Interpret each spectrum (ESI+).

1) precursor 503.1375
trace: 51.0690	109.9291	408.1833. minor: 178.0244 [C7H7NaO4+•]	179.0322 [C7H8NaO4+]	181.9451	185.0419 [C6H10NaO5+]	340.0763 [C13H17NaO9+•]	443.1198 [C19H23O12+]	459.7969. major: 177.0159 [C7H6NaO4+]. dominant: 341.0847 [C13H18NaO9+]	503.1376 [C19H28NaO14+ precursor].
C19H28NaO14+; most likely C19H28O14 as [M+Na]+. No structure assigned. Likely class: Organooxygen compounds. Eluted at 0.4 min.
Possible structures for C19H28O14 [M+Na]+ (probability): COc1cc(O)cc(OC2OC(CO)C(O)C(O)C2O)c1OC1OC(CO)C(O)C(O)C1O (in silico) (0.11) | COc1c(OC2OC(CO)C(O)C(O)C2O)ccc(OC2OC(CO)C(O)C(O)C2O)c1O (in silico) (0.04) | COc1cc(OC2OC(CO)C(O)C(O)C2O)cc(O)c1OC1OC(CO)C(O)C(O)C1O (in silico) (0.04) | none of these (0.81)

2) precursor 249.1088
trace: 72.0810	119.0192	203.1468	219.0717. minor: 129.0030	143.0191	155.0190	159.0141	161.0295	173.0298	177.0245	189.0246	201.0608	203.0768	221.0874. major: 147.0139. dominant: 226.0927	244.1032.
Not annotated. Eluted at 0.5 min.

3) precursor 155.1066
minor: 81.0701 [C6H9+]	85.0651 [C5H9O+]	109.1011 [C8H13+]	111.0804 [C7H11O+]	140.0466. major: 71.0495 [C4H7O+]	72.9375	95.0855 [C7H11+]	109.0648 [C7H9O+]	113.9637	131.9744	137.0233	137.0963 [C9H13O+]. dominant: 95.0492 [C6H7O+]	97.0649 [C6H9O+]	99.0441 [C5H7O2+]	111.0442 [C6H7O2+]	155.1068 [C9H15O2+ precursor].
C9H15O2+; most likely C9H14O2 as [M+H]+. No structure assigned. Eluted at 0.7 min.

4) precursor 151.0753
minor: 55.0184 [C3H3O+]	67.0546 [C5H7+]	79.0544 [C6H7+]	81.0337 [C5H5O+]	81.0701 [C6H9+]	93.0700 [C7H9+]	115.0545 [C9H7+]	119.0493 [C8H7O+]	123.0438 [C7H7O2+]	128.0193. major: 91.0543 [C7H7+]	95.0492 [C6H7O+]	109.0649 [C7H9O+]. dominant: 95.0856 [C7H11+]	105.0700 [C8H9+]	123.0805 [C8H11O+]	133.0649 [C9H9O+]	151.0755 [C9H11O2+ precursor].
Composition C9H11O2+; not identified further. Eluted at 0.9 min.
Possible structures for C9H12O3 [M+H-H2O]+ (probability): 4-(cyclopenten-1-yl)-4-oxobutanoic acid, O=C(O)CCC(=O)C1=CCCC1 (0.12) | 3-(4-oxocyclohex-2-en-1-yl)propanoic acid, O=C(O)CCC1C=CC(=O)CC1 (0.08) | none of these (0.80)

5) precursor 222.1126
trace: 72.0810 [C4H10N+]	82.0652 [C5H8N+]	96.0442 [C5H6NO+]	108.0807 [C7H10N+]	110.0964 [C7H12N+]	120.0806 [C8H10N+]	134.0966 [C9H12N+]	148.0751 [C9H10NO+]	176.0696	176.0824 [C11H12O2+•]	176.1071 [C11H14NO+]	194.0813 [C10H12NO3+]	194.1178 [C11H16NO2+]	204.1010. minor: 70.0656 [C4H8N+]	95.0493 [C6H7O+]	153.1388. dominant: 222.1125 [C12H16NO3+ precursor].
Composition C12H16NO3+; not identified further. Eluted at 0.5 min.

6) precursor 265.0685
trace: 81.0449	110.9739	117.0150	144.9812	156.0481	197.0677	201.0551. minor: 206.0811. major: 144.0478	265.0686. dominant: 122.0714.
Unknown. Eluted at 0.9 min.

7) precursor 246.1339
trace: 72.0812 [C4H10N+]	85.0288	98.0966 [C6H12N+]	99.0441	132.0768	132.1018	188.0921 [C8H14NO4+]	190.0709. minor: 87.0316	88.0394 [C3H6NO2+]	132.0293 [C4H6NO4+]	218.1388 [C10H20NO4+]. major: 86.0966 [C5H12N+]	131.0578	182.1177 [C10H16NO2+]	228.1235 [C11H18NO4+]	246.1342 [C11H20NO5+ precursor]. dominant: 200.1283 [C10H18NO3+].
Composition C11H20NO5+; not identified further. Likely class: Carboxylic acids and derivatives. Eluted at 0.4 min.

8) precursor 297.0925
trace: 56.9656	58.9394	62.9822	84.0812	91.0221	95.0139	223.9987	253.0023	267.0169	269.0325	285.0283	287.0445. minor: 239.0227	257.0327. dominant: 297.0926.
No confident match or formula. Eluted at 0.8 min.

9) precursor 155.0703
minor: 71.0497 [C4H7O+]	137.0966. major: 72.9375	81.0701 [C6H9+]	95.0857	109.1015	123.0439 [C7H7O2+]	127.0754 [C7H11O2+]	131.9744	137.0596 [C8H9O2+]. dominant: 95.0493 [C6H7O+]	97.0649 [C6H9O+]	99.0442 [C5H7O2+]	109.0649 [C7H9O+]	111.0442 [C6H7O2+]	113.9638	140.0468 [C7H8O3+•]	155.0704 [C8H11O3+ precursor].
Composition C8H11O3+; not identified further. Eluted at 0.9 min.

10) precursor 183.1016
minor: 71.0495 [C4H7O+]	81.0701 [C6H9+]	93.0700 [C7H9+]	95.0856 [C7H11+]	97.0649 [C6H9O+]	119.0857 [C9H11+]	127.0754 [C7H11O2+]	133.0285	137.0598 [C8H9O2+]	137.0962 [C9H13O+]	141.0910 [C8H13O2+]	147.0805 [C10H11O+]. major: 123.0805 [C8H11O+]	125.0598 [C7H9O2+]	155.1068 [C9H15O2+]	165.0912 [C10H13O2+]. dominant: 99.0441 [C5H7O2+]	183.1017 [C10H15O3+ precursor].
C10H15O3+; most likely C10H14O3 as [M+H]+. No structure assigned. Eluted at 1.2 min.

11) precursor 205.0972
trace: 99.0439	129.0698	130.0647 [C9H8N+]	132.0808 [C9H10N+]	141.0701	157.0651	159.0801	169.0646	170.0603 [C11H8NO+]	177.0909	187.0282	187.0734. minor: 118.0653 [C8H8N+]	144.0810 [C10H10N+]	159.0918 [C10H11N2+]	175.0754. dominant: 146.0602 [C9H8NO+]	188.0708 [C11H10NO2+].
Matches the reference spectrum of Tryptophan. Formula C11H12N2O2, ion [M+H]+, structure c1cccc2[nH]cc(CC(N)C(=O)O)c12. Ambiguous: O=C(O)CNCc1c[nH]c2ccccc12 fits too. Compound class: Organoheterocyclic compounds > Indoles and derivatives. Eluted at 0.8 min.

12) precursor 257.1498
trace: 69.0339 [C4H5O+]	77.0158	96.9933	125.0603	128.1479	239.0600	240.1243. minor: 55.0548 [C4H7+]	83.0606 [C4H7N2+]	239.1247. major: 83.0858 [C6H11+]	84.0446 [C4H6NO+]	101.0711 [C4H9N2O+]	128.1071 [C7H14NO+]	129.0659 [C5H9N2O2+]. dominant: 111.0806 [C7H11O+]	130.0500 [C5H8NO3+]	147.0764 [C5H11N2O3+].
C12H21N2O4+; most likely C12H20N2O4 as [M+H]+. No structure assigned. Likely class: Carboxylic acids and derivatives. Eluted at 1.2 min.
Possible structures for C12H20N2O4 [M+H]+ (probability): N(2)-[(2E)-3-methylhex-2-enoyl]-glutamine, CCCC(C)=CC(=O)NC(CCC(N)=O)C(=O)O (0.17) | 5-amino-2-(hept-2-enoylamino)-5-oxopentanoic acid, CCCCC=CC(=O)NC(CCC(N)=O)C(=O)O (in silico) (0.06) | none of these (0.77)

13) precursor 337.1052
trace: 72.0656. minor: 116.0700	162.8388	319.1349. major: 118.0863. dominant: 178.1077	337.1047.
No annotation. Eluted at 0.6 min.

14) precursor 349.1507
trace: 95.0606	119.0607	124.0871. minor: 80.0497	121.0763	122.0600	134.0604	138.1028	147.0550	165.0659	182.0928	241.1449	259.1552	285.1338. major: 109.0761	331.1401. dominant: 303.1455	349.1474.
No confident match or formula. Eluted at 0.5 min.

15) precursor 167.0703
minor: 79.0545 [C6H7+]	81.0701 [C6H9+]	93.0700 [C7H9+]	97.0651 [C6H9O+]	97.1014	121.1013	135.0441 [C8H7O2+]	139.0755 [C8H11O2+]. major: 107.0493 [C7H7O+]	107.0857	109.0649 [C7H9O+]	121.0650 [C8H9O+]	121.0842	125.0599 [C7H9O2+]	125.0963	149.0599 [C9H9O2+]	149.0965. dominant: 167.0703 [C9H11O3+ precursor].
Composition C9H11O3+; not identified further. Eluted at 0.8 min.

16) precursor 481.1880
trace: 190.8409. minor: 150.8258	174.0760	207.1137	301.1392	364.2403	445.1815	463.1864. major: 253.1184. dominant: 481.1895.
No annotation. Eluted at 0.5 min.

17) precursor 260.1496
minor: 81.0339 [C5H5O+]	84.0808 [C5H10N+]	87.0443 [C4H7O2+]	96.0446 [C5H6NO+]	98.0965 [C6H12N+]	111.0442 [C6H7O2+]	127.0629	128.1071 [C7H14NO+]	129.0545 [C6H9O3+]. major: 88.0394 [C3H6NO2+]	132.1017 [C6H14NO2+]	144.1021 [C7H14NO2+]	145.0734	196.1332 [C11H18NO2+]. dominant: 86.0967 [C5H12N+]	214.1440 [C11H20NO3+]	242.1389 [C12H20NO4+]	260.1500 [C12H22NO5+ precursor].
Composition C12H22NO5+; not identified further. Likely class: Carboxylic acids and derivatives. Eluted at 0.5 min.

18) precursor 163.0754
trace: 79.0544	80.9453	93.0695	95.0491	102.9702	107.0491	107.0854 [C8H11+]	117.0699	136.0755	145.0655	145.1012	146.0600. minor: 116.9668	135.0438 [C8H7O2+]	135.0805 [C9H11O+]	139.9822. major: 163.0752 [C10H11O2+ precursor]. dominant: 105.0336 [C7H5O+].
Composition C10H11O2+; not identified further. Eluted at 0.8 min.
Possible structures for C10H10O2 [M+H]+ (probability): Allyl benzoate, C=CCOC(=O)c1ccccc1 (0.19) | Benzoylacetone, CC(=O)CC(=O)c1ccccc1 (0.17) | none of these (0.64)

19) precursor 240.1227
trace: 73.0286 [C3H5O2+]	86.0593 [C4H8NO+]	110.0606 [C6H8NO+]	124.0392 [C6H6NO2+]	182.1171 [C10H16NO2+]	198.9624. minor: 69.0703 [C5H9+]	89.0598 [C4H9O2+]	139.0390 [C7H7O3+]	222.1127 [C12H16NO3+]. major: 108.0444 [C6H6NO+]	126.0549 [C6H8NO2+]. dominant: 240.1228 [C12H18NO4+ precursor].
Composition C12H18NO4+; not identified further. Eluted at 1.0 min.

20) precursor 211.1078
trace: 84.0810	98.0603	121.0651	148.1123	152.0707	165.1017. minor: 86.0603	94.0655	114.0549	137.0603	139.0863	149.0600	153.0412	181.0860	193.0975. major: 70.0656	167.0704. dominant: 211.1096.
Not annotated. Eluted at 0.5 min.

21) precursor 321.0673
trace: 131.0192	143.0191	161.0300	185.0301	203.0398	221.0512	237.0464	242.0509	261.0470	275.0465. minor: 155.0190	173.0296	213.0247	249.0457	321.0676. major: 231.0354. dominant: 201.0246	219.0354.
Not annotated. Eluted at 0.3 min.

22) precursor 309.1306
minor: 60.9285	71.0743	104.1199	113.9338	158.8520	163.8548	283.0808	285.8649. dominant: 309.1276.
Unassigned. Eluted at 1.0 min.

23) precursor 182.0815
trace: 95.0492 [C6H7O+]	100.0244	109.0761	118.0350	149.0296	156.0506	164.0704	172.0455. minor: 91.0543 [C7H7+]	131.0190	147.0441 [C9H7O2+]	154.0350	177.0245	182.0807 [C9H12NO3+ precursor]. major: 119.0493 [C8H7O+]	123.0441 [C7H7O2+]	165.0548 [C9H9O3+]. dominant: 136.0758 [C8H10NO+].
Level 2: Tyrosine | C9H11NO3 | [M+H]+ | NC(Cc1ccc(O)cc1)C(=O)O. Belongs to Organic acids and derivatives / Carboxylic acids and derivatives. Eluted at 0.3 min.

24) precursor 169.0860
minor: 109.0287 [C6H5O2+]	127.0756 [C7H11O2+]. major: 56.9653	81.0702 [C6H9+]	95.0856 [C7H11+]	99.0442 [C5H7O2+]	99.0806 [C6H11O+]	111.0442 [C6H7O2+]	111.0804 [C7H11O+]	123.0445 [C7H7O2+]	137.0233	141.0547 [C7H9O3+]	151.0395	151.0759 [C9H11O2+]. dominant: 109.0649 [C7H9O+]	123.0806 [C8H11O+]	141.0911 [C8H13O2+]	169.0859 [C9H13O3+ precursor].
Formula only (level 4): C9H12O3, [M+H]+. Eluted at 0.6 min.

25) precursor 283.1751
trace: 87.0441 [C4H7O2+]	107.0703	151.0965 [C6H15O4+ from *OCCOCCOCCO]	195.1228 [C8H19O5+ from *OCCOCCOCCOCCO]	239.1492 [C10H23O6+]	265.1411	283.1751 [C12H27O7+ precursor]. minor: 177.1123 [C8H17O4+ from *CCOCCOCCOCCO]. major: 133.0860 [C6H13O3+ from *CCOCCOCCO]. dominant: 89.0598 [C4H9O2+ from *CCOCCO].
[M+H]+ of Hexaethylene glycol (C12H26O7); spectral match. OCCOCCOCCOCCOCCOCCO Regioisomers cannot be ruled out by MS2. (Organic oxygen compounds / Organooxygen compounds). Eluted at 1.2 min.

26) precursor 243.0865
minor: 61.0289 [C2H5O2+]	121.0649 [C8H9O+]	123.0443 [C7H7O2+]	137.0600 [C8H9O2+]	165.0547 [C9H9O3+]	179.0706 [C10H11O3+]	180.0417 [C9H8O4+•]	195.0657 [C10H11O4+]	197.0811 [C10H13O4+]	215.0602	225.0761 [C11H13O5+]	233.0707	243.0856 [C11H15O6+ precursor]. major: 193.0498 [C10H9O4+]	207.0657 [C11H11O4+]. dominant: 140.0469 [C7H8O3+•]	155.0704 [C8H11O3+]	181.0498 [C9H9O4+].
C11H15O6+; most likely C11H14O6 as [M+H]+. No structure assigned. Likely class: Organooxygen compounds. Eluted at 1.1 min.
Possible structures for C11H14O6 [M+H]+ (probability): 2,3-dihydroxy-1-(4-hydroxy-3,5-dimethoxyphenyl)propan-1-one, COc1cc(C(=O)C(O)CO)cc(OC)c1O (0.48) | methyl 2-hydroxy-2-(4-hydroxy-3,5-dimethoxyphenyl)acetate, COC(=O)C(O)c1cc(OC)c(O)c(OC)c1 (0.04) | none of these (0.48)

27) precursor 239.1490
trace: 87.0442	107.0703	148.1123	151.0966	160.0760	175.1227	177.1125 [C8H17O4+]	193.0692	193.1051	193.1335	195.1228	211.1435	221.0781. minor: 239.1505 [C10H23O6+ precursor]. major: 133.0860 [C6H13O3+]. dominant: 89.0599 [C4H9O2+].
Composition C10H23O6+; not identified further. Likely class: Organooxygen compounds. May be an in-source fragment. Eluted at 0.6 min.

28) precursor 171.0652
trace: 56.9654	65.0390 [C5H5+]	72.0448	79.0542 [C6H7+]	83.0493 [C5H7O+]	89.0710	93.0334 [C6H5O+]	97.0648	121.0399	125.0601	125.0963	143.0342	148.0182	148.9769	153.0912. minor: 171.0648 [C8H11O4+ precursor]. major: 111.0442 [C6H7O2+]. dominant: 139.0391 [C7H7O3+].
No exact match. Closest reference: 2,6-Dimethoxy-4-methylphenol, COc1cc(C)cc(OC)c1O ([M+H]+ 169.0859), shifted by +1.9793 (+O -CH2). That gives C8H10O4 ([M+H]+). The formula is firmer than the structure. Eluted at 0.9 min.

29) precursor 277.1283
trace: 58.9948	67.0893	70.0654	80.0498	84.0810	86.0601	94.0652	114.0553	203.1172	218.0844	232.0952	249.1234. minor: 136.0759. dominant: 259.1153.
Unassigned. Eluted at 0.6 min.

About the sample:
Organism or sample type: Homo sapiens
Instrument: Q Exactive
Preparation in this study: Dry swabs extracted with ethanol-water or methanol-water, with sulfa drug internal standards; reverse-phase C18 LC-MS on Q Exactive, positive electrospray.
Run details: time: day 34; clinical group: Staphylococcus aureus device infection; extract: ethanol-water (9:1); treatment: bacteriophage therapy with antibiotics; method: C18 reverse phase, positive ESI, Q Exactive; material: feces swab
Dataset: Bacteriophage
